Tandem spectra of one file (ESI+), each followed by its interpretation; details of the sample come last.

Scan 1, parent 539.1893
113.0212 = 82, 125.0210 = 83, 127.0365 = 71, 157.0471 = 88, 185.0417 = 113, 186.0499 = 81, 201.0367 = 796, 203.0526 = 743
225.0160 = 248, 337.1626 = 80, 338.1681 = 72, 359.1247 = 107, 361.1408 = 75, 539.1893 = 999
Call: No annotation. Eluted at 6.5 min.

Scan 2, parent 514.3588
57.0343 = 20, 59.0499 = 432 [C3H7O+], 103.0756 = 107 [C5H11O2+], 115.0755 = 22, 117.0914 = 109 [C6H13O2+], 131.0703 = 999 [C6H11O3+], 175.1324 = 33, 189.1125 = 62 [C9H17O4+]
Call: Likely formula C24H48O10 ([M+NH4]+, ion C24H52NO10+). (p = 0.98). Eluted at 6.7 min.
Candidates for C24H48O10 [M+NH4]+, with the chance of each: CC(O)COC(C)COC(C)COC(C)COC(C)COC(C)COC(C)COC(C)C(=O)O (in silico) (0.16); CC(O)COC(C)COC(C)COC(C)C(=O)OC(C)COC(C)COC(C)COC(C)CO (0.08); CC(O)COC(C)COC(C)COC(C)COC(C)COC(C)COC(C)COCCC(=O)O (0.04); not listed (0.72)

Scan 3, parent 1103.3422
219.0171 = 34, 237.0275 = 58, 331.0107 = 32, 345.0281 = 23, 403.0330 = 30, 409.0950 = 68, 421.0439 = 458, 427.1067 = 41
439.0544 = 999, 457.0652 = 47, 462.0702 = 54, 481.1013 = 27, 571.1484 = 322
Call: No annotation. Eluted at 6.0 min.

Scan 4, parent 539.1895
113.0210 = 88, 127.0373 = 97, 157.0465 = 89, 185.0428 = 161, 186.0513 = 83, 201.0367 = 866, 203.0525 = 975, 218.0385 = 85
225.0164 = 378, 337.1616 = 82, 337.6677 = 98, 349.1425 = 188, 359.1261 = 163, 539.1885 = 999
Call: Not annotated. Eluted at 6.4 min.

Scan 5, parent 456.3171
59.0499 = 460 [C3H7O+], 103.0758 = 136 [C5H11O2+], 115.0759 = 56 [C6H11O2+], 117.0912 = 84 [C6H13O2+], 131.0703 = 999 [C6H11O3+], 175.1324 = 31, 189.1119 = 48 [C9H17O4+]
Call: Likely formula C21H42O9 ([M+NH4]+, ion C21H46NO9+). Likely class: Organooxygen compounds. (p = 0.99). Eluted at 6.3 min.
Candidates for C21H42O9 [M+NH4]+, with the chance of each: CC(O)COC(C)COC(C)COC(C)COC(C)COC(C)COC(C)C(=O)O (in silico) (0.15); CC(O)COC(C)COC(C)COC(C)COC(C)COC(C)COCCC(=O)O (0.05); not listed (0.80)

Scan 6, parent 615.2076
175.0391 = 141 [C10H7O3+], 207.0650 = 999 [C11H11O4+], 229.0860 = 145 [C14H13O3+], 247.0962 = 87 [C14H15O4+], 351.1063 = 41, 369.1156 = 22
Call: Likely formula C31H34O13 ([M+H]+, ion C31H35O13+). Likely class: Coumarins and derivatives. (p = 0.90). Eluted at 5.3 min.
Candidates for C31H34O13 [M+H]+, with the chance of each: COc1cc(C=CC(=O)OCC2OC(OC(C)(C)C3Cc4cc5ccc(=O)oc5cc4O3)C(O)C(O)C2O)cc(OC)c1O (in silico) (0.14); not listed (0.86)

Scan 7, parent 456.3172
59.0499 = 422 [C3H7O+], 103.0759 = 121 [C5H11O2+], 115.0756 = 57 [C6H11O2+], 117.0911 = 82 [C6H13O2+], 131.0703 = 999 [C6H11O3+], 175.1327 = 26, 189.1124 = 50 [C9H17O4+], 218.1877 = 23
227.8947 = 21, 245.0104 = 25, 248.8960 = 27, 337.6660 = 37, 415.2164 = 28
Call: Likely formula C21H42O9 ([M+NH4]+, ion C21H46NO9+). Likely class: Organooxygen compounds. (p = 0.99). Eluted at 6.4 min.
Candidates for C21H42O9 [M+NH4]+, with the chance of each: CC(O)COC(C)COC(C)COC(C)COC(C)COC(C)COC(C)C(=O)O (in silico) (0.15); CC(O)COC(C)COC(C)COC(C)COC(C)COC(C)COCCC(=O)O (0.05); not listed (0.80)

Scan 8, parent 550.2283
55.0550 = 29, 83.0497 = 999 [C5H7O+], 151.1117 = 64 [C10H15O+], 203.0337 = 528 [C11H7O4+], 215.0337 = 124 [C12H7O4+], 221.0444 = 89 [C11H9O5+], 271.0963 = 128 [C16H15O4+], 273.0747 = 33
335.1284 = 22
Call: Likely formula C27H32O11 ([M+NH4]+, ion C27H36NO11+). (p = 0.98). Eluted at 6.0 min.

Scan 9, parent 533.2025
55.0550 = 48 [C4H7+], 83.0497 = 999 [C5H7O+], 151.1115 = 21, 203.0339 = 467 [C11H7O4+], 215.0341 = 131 [C12H7O4+], 221.0446 = 41 [C11H9O5+], 245.0435 = 46, 255.0654 = 22
271.0965 = 249 [C16H15O4+], 273.0750 = 32, 295.0988 = 22, 337.6938 = 21
Call: Ion formula C27H33O11+; adduct and structure open. (p = 0.93). Eluted at 5.9 min.

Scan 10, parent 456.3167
57.0343 = 24, 59.0499 = 491 [C3H7O+], 103.0755 = 136 [C5H11O2+], 117.0912 = 116 [C6H13O2+], 131.0703 = 999 [C6H11O3+], 175.1323 = 37, 189.1118 = 36, 247.1549 = 23
337.6556 = 32, 337.6916 = 25
Call: Likely formula C21H42O9 ([M+NH4]+, ion C21H46NO9+). Likely class: Organooxygen compounds. (p = 0.99). Eluted at 6.2 min.
Candidates for C21H42O9 [M+NH4]+, with the chance of each: CC(O)COC(C)COC(C)COC(C)COC(C)COC(C)COC(C)C(=O)O (in silico) (0.15); CC(O)COC(C)COC(C)COC(C)COC(C)COC(C)COCCC(=O)O (0.05); not listed (0.80)

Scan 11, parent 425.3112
57.0342 = 72 [C3H5O+], 59.0499 = 999 [C3H7O+], 101.0963 = 30, 117.0912 = 377 [C6H13O2+], 165.9334 = 20, 175.1331 = 112 [C9H19O3+], 337.6827 = 39, 337.7185 = 35
Call: [M+H]+ of C21H44O8: PPG (7), CC(O)COC(C)COC(C)COC(C)COC(C)COC(C)COC(C)CO. Likely class: Organooxygen compounds. (p = 0.96). Eluted at 6.1 min.
Candidates for C21H44O8 [M+H]+, with the chance of each: PPG (7), CC(O)COC(C)COC(C)COC(C)COC(C)COC(C)COC(C)CO (0.96); not listed (0.04)

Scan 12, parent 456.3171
53.0269 = 28, 59.0499 = 469 [C3H7O+], 62.9770 = 34, 103.0758 = 147 [C5H11O2+], 115.0758 = 82 [C6H11O2+], 117.0914 = 67 [C6H13O2+], 131.0704 = 999 [C6H11O3+], 189.1128 = 55 [C9H17O4+]
304.1261 = 40, 337.6616 = 78
Call: Likely formula C21H42O9 ([M+NH4]+, ion C21H46NO9+). Likely class: Organooxygen compounds. (p = 0.99). Eluted at 6.4 min.
Candidates for C21H42O9 [M+NH4]+, with the chance of each: CC(O)COC(C)COC(C)COC(C)COC(C)COC(C)COC(C)C(=O)O (in silico) (0.15); CC(O)COC(C)COC(C)COC(C)COC(C)COC(C)COCCC(=O)O (0.05); not listed (0.80)

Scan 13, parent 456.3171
59.0499 = 403 [C3H7O+], 103.0758 = 113 [C5H11O2+], 115.0756 = 23, 117.0912 = 71 [C6H13O2+], 131.0703 = 999 [C6H11O3+], 175.1318 = 21, 189.1122 = 51 [C9H17O4+]
Call: Likely formula C21H42O9 ([M+NH4]+, ion C21H46NO9+). Likely class: Organooxygen compounds. (p = 0.99). Eluted at 6.3 min.
Candidates for C21H42O9 [M+NH4]+, with the chance of each: CC(O)COC(C)COC(C)COC(C)COC(C)COC(C)COC(C)C(=O)O (in silico) (0.15); CC(O)COC(C)COC(C)COC(C)COC(C)COC(C)COCCC(=O)O (0.05); not listed (0.80)

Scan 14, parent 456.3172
59.0499 = 451 [C3H7O+], 103.0758 = 121 [C5H11O2+], 115.0757 = 36, 117.0912 = 94 [C6H13O2+], 131.0703 = 999 [C6H11O3+], 175.1331 = 35, 189.1120 = 42 [C9H17O4+], 247.1530 = 20
Call: Likely formula C21H42O9 ([M+NH4]+, ion C21H46NO9+). Likely class: Organooxygen compounds. (p = 0.99). Eluted at 6.3 min.
Candidates for C21H42O9 [M+NH4]+, with the chance of each: CC(O)COC(C)COC(C)COC(C)COC(C)COC(C)COC(C)C(=O)O (in silico) (0.15); CC(O)COC(C)COC(C)COC(C)COC(C)COC(C)COCCC(=O)O (0.05); not listed (0.80)

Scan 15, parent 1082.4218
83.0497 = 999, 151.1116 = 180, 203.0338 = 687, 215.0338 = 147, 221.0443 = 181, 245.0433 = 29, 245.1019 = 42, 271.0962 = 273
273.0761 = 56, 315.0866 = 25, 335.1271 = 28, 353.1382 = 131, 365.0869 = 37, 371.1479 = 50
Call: No confident match or formula. Eluted at 6.0 min.

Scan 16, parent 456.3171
59.0499 = 400 [C3H7O+], 103.0756 = 118 [C5H11O2+], 117.0913 = 90 [C6H13O2+], 131.0703 = 999 [C6H11O3+], 175.1329 = 27, 189.1121 = 50 [C9H17O4+], 439.2897 = 26
Call: Likely formula C21H42O9 ([M+NH4]+, ion C21H46NO9+). Likely class: Organooxygen compounds. (p = 0.99). Eluted at 6.3 min.
Candidates for C21H42O9 [M+NH4]+, with the chance of each: CC(O)COC(C)COC(C)COC(C)COC(C)COC(C)COC(C)C(=O)O (in silico) (0.15); CC(O)COC(C)COC(C)COC(C)COC(C)COC(C)COCCC(=O)O (0.05); not listed (0.80)

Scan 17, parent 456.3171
59.0499 = 445 [C3H7O+], 103.0757 = 125 [C5H11O2+], 115.0757 = 22, 117.0914 = 80 [C6H13O2+], 131.0703 = 999 [C6H11O3+], 175.1333 = 25, 189.1125 = 48 [C9H17O4+], 337.6648 = 36
Call: Likely formula C21H42O9 ([M+NH4]+, ion C21H46NO9+). Likely class: Organooxygen compounds. (p = 0.99). Eluted at 6.3 min.
Candidates for C21H42O9 [M+NH4]+, with the chance of each: CC(O)COC(C)COC(C)COC(C)COC(C)COC(C)COC(C)C(=O)O (in silico) (0.15); CC(O)COC(C)COC(C)COC(C)COC(C)COC(C)COCCC(=O)O (0.05); not listed (0.80)

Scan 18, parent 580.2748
57.0707 = 67 [C4H9+], 85.0655 = 231 [C5H9O+], 151.1118 = 165 [C10H15O+], 152.1152 = 86, 153.1169 = 62, 153.1279 = 97 [C10H17O+], 196.0556 = 60, 203.0339 = 999 [C11H7O4+]
207.9284 = 59, 215.0344 = 338 [C12H7O4+], 221.0439 = 158, 262.8340 = 65, 271.0963 = 232 [C16H15O4+], 569.0569 = 56
Call: Likely formula C29H38O11 ([M+NH4]+, ion C29H42NO11+). (p = 0.92). Eluted at 6.2 min.

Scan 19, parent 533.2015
55.0550 = 34, 83.0497 = 999 [C5H7O+], 203.0337 = 469 [C11H7O4+], 215.0334 = 140, 221.0439 = 44, 227.0338 = 26, 233.0439 = 28, 245.0442 = 38
257.0447 = 20, 271.0961 = 268, 273.0756 = 46 [C15H13O5+], 295.0967 = 39
Call: Ion formula C27H33O11+; adduct and structure open. (p = 0.93). Eluted at 6.0 min.

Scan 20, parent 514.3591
59.0499 = 360 [C3H7O+], 103.0758 = 104 [C5H11O2+], 117.0914 = 83 [C6H13O2+], 131.0703 = 999 [C6H11O3+], 175.1330 = 39, 189.1115 = 46, 247.1541 = 21
Call: Likely formula C24H48O10 ([M+NH4]+, ion C24H52NO10+). (p = 0.98). Eluted at 6.7 min.
Candidates for C24H48O10 [M+NH4]+, with the chance of each: CC(O)COC(C)COC(C)COC(C)COC(C)COC(C)COC(C)COC(C)C(=O)O (in silico) (0.16); CC(O)COC(C)COC(C)COC(C)C(=O)OC(C)COC(C)COC(C)COC(C)CO (0.08); CC(O)COC(C)COC(C)COC(C)COC(C)COC(C)COC(C)COCCC(=O)O (0.04); not listed (0.72)

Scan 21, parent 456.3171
59.0499 = 420 [C3H7O+], 103.0757 = 142 [C5H11O2+], 115.0756 = 25, 117.0912 = 96 [C6H13O2+], 131.0703 = 999 [C6H11O3+], 175.1327 = 30, 189.1117 = 45 [C9H17O4+], 439.2888 = 22
Call: Likely formula C21H42O9 ([M+NH4]+, ion C21H46NO9+). Likely class: Organooxygen compounds. (p = 0.99). Eluted at 6.3 min.
Candidates for C21H42O9 [M+NH4]+, with the chance of each: CC(O)COC(C)COC(C)COC(C)COC(C)COC(C)COC(C)C(=O)O (in silico) (0.15); CC(O)COC(C)COC(C)COC(C)COC(C)COC(C)COCCC(=O)O (0.05); not listed (0.80)

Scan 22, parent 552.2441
57.0707 = 190 [C4H9+], 85.0653 = 553 [C5H9O+], 153.1275 = 177 [C10H17O+], 203.0337 = 999 [C11H7O4+], 215.0338 = 606 [C12H7O4+], 215.0542 = 44, 221.0437 = 167, 233.0443 = 191 [C12H9O5+]
255.0656 = 80 [C15H11O4+], 271.0966 = 337 [C16H15O4+], 273.0758 = 121 [C15H13O5+], 311.1654 = 69 [C20H23O3+], 337.1449 = 120, 355.1538 = 72
Call: Ion formula C27H38NO11+; adduct and structure open. This ion alone may not settle the call. (p = 0.91). Eluted at 6.2 min.

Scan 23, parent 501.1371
63.0212 = 44, 82.8731 = 60, 173.9025 = 54, 253.0834 = 437 [C14H14NaO3+], 337.6821 = 121, 337.7202 = 60, 337.8023 = 58, 415.1358 = 904
457.1471 = 999 [C22H26NaO9+ (CO2 lost)], 501.1375 = 650 [precursor]
Call: Likely formula C23H26O11 ([M+Na]+, ion C23H26NaO11+). (p = 0.98). Eluted at 5.8 min.

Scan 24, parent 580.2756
57.0706 = 93 [C4H9+], 85.0654 = 218 [C5H9O+], 153.1271 = 87 [C10H17O+], 203.0338 = 999 [C11H7O4+], 215.0340 = 277 [C12H7O4+], 221.0443 = 191 [C11H9O5+], 233.0440 = 69, 271.0961 = 206
273.0761 = 67 [C15H13O5+], 337.1435 = 30, 337.6639 = 25, 355.1508 = 25, 360.0777 = 48, 384.3332 = 22
Call: Likely formula C29H38O11 ([M+NH4]+, ion C29H42NO11+). (p = 0.95). Eluted at 6.2 min.

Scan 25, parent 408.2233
81.0704 = 53 [C6H9+], 85.0287 = 44 [C4H5O2+], 106.0094 = 21, 121.1014 = 29, 123.1173 = 75 [C9H15+], 145.0497 = 35, 147.1167 = 321 [C11H15+], 165.1273 = 516 [C11H17O+]
180.0865 = 32, 183.1384 = 185 [C11H19O2+], 193.1223 = 71 [C12H17O2+], 211.1331 = 102 [C12H19O3+ (C6H15NO6 lost)], 229.1433 = 999 [C12H21O4+ (C6H13NO5 lost)]
Call: Likely formula C18H30O9 ([M+NH4]+, ion C18H34NO9+). (p = 0.99). Eluted at 5.4 min.

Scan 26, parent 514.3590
59.0499 = 437 [C3H7O+], 103.0757 = 124 [C5H11O2+], 117.0913 = 103 [C6H13O2+], 131.0704 = 999 [C6H11O3+], 175.1328 = 33, 189.1121 = 57 [C9H17O4+]
Call: Likely formula C24H48O10 ([M+NH4]+, ion C24H52NO10+). (p = 0.98). Eluted at 6.7 min.
Candidates for C24H48O10 [M+NH4]+, with the chance of each: CC(O)COC(C)COC(C)COC(C)COC(C)COC(C)COC(C)COC(C)C(=O)O (in silico) (0.16); CC(O)COC(C)COC(C)COC(C)C(=O)OC(C)COC(C)COC(C)COC(C)CO (0.08); CC(O)COC(C)COC(C)COC(C)COC(C)COC(C)COC(C)COCCC(=O)O (0.04); not listed (0.72)

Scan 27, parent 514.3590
59.0499 = 413 [C3H7O+], 103.0757 = 120 [C5H11O2+], 117.0914 = 73 [C6H13O2+], 131.0704 = 999 [C6H11O3+], 175.1327 = 34, 189.1121 = 52 [C9H17O4+]
Call: Likely formula C24H48O10 ([M+NH4]+, ion C24H52NO10+). (p = 0.98). Eluted at 6.7 min.
Candidates for C24H48O10 [M+NH4]+, with the chance of each: CC(O)COC(C)COC(C)COC(C)COC(C)COC(C)COC(C)COC(C)C(=O)O (in silico) (0.16); CC(O)COC(C)COC(C)COC(C)C(=O)OC(C)COC(C)COC(C)COC(C)CO (0.08); CC(O)COC(C)COC(C)COC(C)COC(C)COC(C)COC(C)COCCC(=O)O (0.04); not listed (0.72)

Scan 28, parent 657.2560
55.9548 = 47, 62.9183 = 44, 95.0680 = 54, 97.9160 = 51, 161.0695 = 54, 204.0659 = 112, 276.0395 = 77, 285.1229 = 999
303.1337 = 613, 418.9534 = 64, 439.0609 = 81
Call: No annotation. Eluted at 5.4 min.

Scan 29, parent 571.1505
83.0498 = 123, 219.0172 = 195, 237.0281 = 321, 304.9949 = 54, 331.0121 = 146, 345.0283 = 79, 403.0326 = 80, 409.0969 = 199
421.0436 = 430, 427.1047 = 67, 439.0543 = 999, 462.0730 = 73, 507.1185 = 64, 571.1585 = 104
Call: No confident match or formula. Eluted at 6.0 min.

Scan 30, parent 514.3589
59.0499 = 404 [C3H7O+], 103.0757 = 111 [C5H11O2+], 115.0754 = 21, 117.0913 = 79 [C6H13O2+], 131.0703 = 999 [C6H11O3+], 175.1329 = 31, 189.1114 = 49
Call: Likely formula C24H48O10 ([M+NH4]+, ion C24H52NO10+). (p = 0.98). Eluted at 6.7 min.
Candidates for C24H48O10 [M+NH4]+, with the chance of each: CC(O)COC(C)COC(C)COC(C)COC(C)COC(C)COC(C)COC(C)C(=O)O (in silico) (0.16); CC(O)COC(C)COC(C)COC(C)C(=O)OC(C)COC(C)COC(C)COC(C)CO (0.08); CC(O)COC(C)COC(C)COC(C)COC(C)COC(C)COC(C)COCCC(=O)O (0.04); not listed (0.72)

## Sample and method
Species: Ficus carica
MS platform: Orbitrap Fusion
Study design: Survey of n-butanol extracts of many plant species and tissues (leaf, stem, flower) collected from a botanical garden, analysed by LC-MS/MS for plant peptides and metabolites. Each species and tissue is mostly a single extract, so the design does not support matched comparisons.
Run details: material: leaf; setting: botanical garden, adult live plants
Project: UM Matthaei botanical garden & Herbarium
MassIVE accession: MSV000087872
